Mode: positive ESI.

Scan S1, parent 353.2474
(81.0699 5)[C6H9+] (95.0854 9)[C7H11+] (105.0697 4)[C8H9+] (145.1011 11)[C11H13+] (157.1011 9)[C12H13+] (159.1167 15)[C12H15+] (211.1482 11)[C16H19+] (225.1635 5)[C17H21+]
(276.2318 9) (294.2414 17) (317.2268 5)[C24H29+ loss of 2 H2O] (335.2368 34)[C24H31O+ loss of H2O] (336.2428 8) (353.2493 100)[C24H33O2+ (precursor)]
Interpretation: Ion formula C24H33O2+; adduct and structure open. Likely class: Steroids and steroid derivatives. Possibly formed in the source. Retention time: 294 s.

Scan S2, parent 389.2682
(81.0700 8)[C6H9+] (95.0855 8)[C7H11+] (107.0853 9)[C8H11+] (119.0856 6)[C9H11+] (135.1164 8)[C10H15+] (145.1011 7)[C11H13+] (147.1166 9)[C11H15+] (157.1010 7)[C12H13+]
(159.1169 9)[C12H15+] (175.1115 9)[C12H15O+] (335.2365 8)[C24H31O+ loss of 3 H2O] (353.2483 19)[C24H33O2+ loss of 2 H2O] (371.2574 11)[C24H35O3+ loss of H2O] (389.2685 100)[C24H37O4+ (precursor)]
Interpretation: Ion formula C24H37O4+; adduct and structure open. Likely class: Steroids and steroid derivatives. Retention time: 296 s.
Candidates, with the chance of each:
  CC(CCC(=O)O)C1CCC2C3C(=O)C(O)C4CC(O)CCC4(C)C3CCC12C as [M+H-H2O]+, p=0.30
  9(11),(5beta)-Cholenic acid-3alpha-ol-12-one, CC(CCC(=O)O)C1CCC2C3CCC4CC(O)CCC4(C)C3=CC(=O)C12C as [M+H]+, p=0.07
  3beta-Hydroxy-11-oxo-5beta-chol-8-en-24-oic Acid, CC(CCC(=O)O)C1CCC2C3=C(C(=O)CC21C)C1(C)CCC(O)CC1CC3 as [M+H]+, p=0.05
  3,6-Diketocholanic acid, CC(CCC(=O)O)C1CCC2C3CC(=O)C4CC(=O)CCC4(C)C3CCC12C as [M+H]+, p=0.04
  other, p=0.54

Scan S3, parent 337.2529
(95.0849 7)[C7H11+] (209.1326 35)[C16H17+] (227.1432 13)[C16H19O+] (227.1807 10) (249.1665 8) (319.2425 45)[C24H31+ loss of H2O] (337.2529 100)[C24H33O+ (precursor)]
Interpretation: Tentative composition C24H33O+. Retention time: 258 s.

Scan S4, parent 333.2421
(81.0699 5)[C6H9+] (93.0698 6)[C7H9+] (95.0854 6)[C7H11+] (107.0858 10)[C8H11+] (109.1013 4)[C8H13+] (121.1015 6)[C9H13+] (133.1012 5)[C10H13+] (135.1165 5)[C10H15+]
(149.1327 11)[C11H17+] (159.1169 10)[C12H15+] (161.1326 6)[C12H17+] (279.2104 6)[C21H27+ loss of 3 H2O] (297.2202 5)[C21H29O+ loss of 2 H2O] (333.2420 100)[C21H33O3+ (precursor)]
Interpretation: Ion C21H33O3+, likely [M+H]+ of C21H32O3; structure open. Likely class: Steroids and steroid derivatives. Retention time: 253 s.
Candidates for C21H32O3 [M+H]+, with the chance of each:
  5beta-dihydrodeoxycorticosterone, CC12CCC(=O)CC1CCC1C2CCC2(C)C(C(=O)CO)CCC12, p=0.21
  Alfaxalone, CC(=O)C1CCC2C3CCC4CC(O)CCC4(C)C3C(=O)CC12C, p=0.14
  C#CC1(O)CCC2C3CCC4CC(O)C(O)CC4(C)C3CCC21C, p=0.06
  other, p=0.59

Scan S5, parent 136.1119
(67.0546 1)[C5H7+ loss of C4H7N] (79.0543 4)[C6H7+ loss of C3H7N] (81.0699 4)[C6H9+ loss of C3H5N] (91.0541 7)[C7H7+ loss of C2H7N] (93.0699 7)[C7H9+ loss of C2H5N] (94.0730 1) (95.0853 3)[C7H11+ loss of C2H3N] (107.0853 9)[C8H11+ loss of CH3N]
(108.0808 1)[C7H10N+ loss of C2H4] (109.1011 1)[C8H13+ loss of HCN] (119.0494 1) (121.0886 7)[C8H11N+•] (136.1120 100)[C9H14N+ (precursor)]
Interpretation: Ion formula C9H14N+; adduct and structure open. Retention time: 270 s.

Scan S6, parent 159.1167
(67.0545 3)[C5H7+ loss of C7H8] (76.9332 3) (91.0542 2)[C7H7+ loss of C5H8] (102.0913 7) (105.0698 6)[C8H9+ loss of C4H6] (117.0698 13)[C9H9+ loss of C3H6] (117.9593 8) (119.0857 3)[C9H11+ loss of C3H4]
(130.0773 3)[C10H10+•] (131.0855 18)[C10H11+ loss of C2H4] (135.9698 2) (144.0933 9)[C11H12+•] (157.1013 2) (159.1169 100)[C12H15+ (precursor)]
Interpretation: Ion formula C12H15+; adduct and structure open. Possibly formed in the source. Retention time: 282 s.

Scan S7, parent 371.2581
(81.0701 11)[C6H9+] (107.0857 14)[C8H11+] (145.1011 7)[C11H13+] (147.1164 7)[C11H15+] (157.1012 12)[C12H13+] (159.1167 16)[C12H15+] (175.1120 12)[C12H15O+] (185.1326 6)[C14H17+]
(197.1319 6)[C15H17+] (211.1481 7)[C16H19+] (317.2238 11) (335.2368 21)[C24H31O+ loss of 2 H2O] (353.2473 66)[C24H33O2+ loss of H2O] (371.2583 100)[C24H35O3+ (precursor)]
Interpretation: Ion formula C24H35O3+; adduct and structure open. Likely class: Steroids and steroid derivatives. Retention time: 262 s.

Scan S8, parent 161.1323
(56.9143 2) (70.9419 3) (78.9311 2) (79.0542 4)[C6H7+ loss of C6H10] (81.0702 6)[C6H9+ loss of C6H8] (91.0542 16)[C7H7+ loss of C5H10] (105.0699 47)[C8H9+ loss of C4H8] (111.9685 4)
(119.0856 50)[C9H11+ loss of C3H6] (119.9570 11) (133.1010 28)[C10H13+ loss of C2H4] (147.8504 2) (161.1324 100)[C12H17+ (precursor)]
Interpretation: Ion formula C12H17+; adduct and structure open. Retention time: 300 s.

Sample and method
Organism or sample type: Rattus
Instrument: Q Exactive
Preparation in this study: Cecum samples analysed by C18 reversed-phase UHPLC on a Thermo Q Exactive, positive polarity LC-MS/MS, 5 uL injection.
Material: cecum
Method: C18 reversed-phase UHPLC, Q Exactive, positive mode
Study: SEED - Rat Cecum
Tags: SEED, CMI, rat, cecum
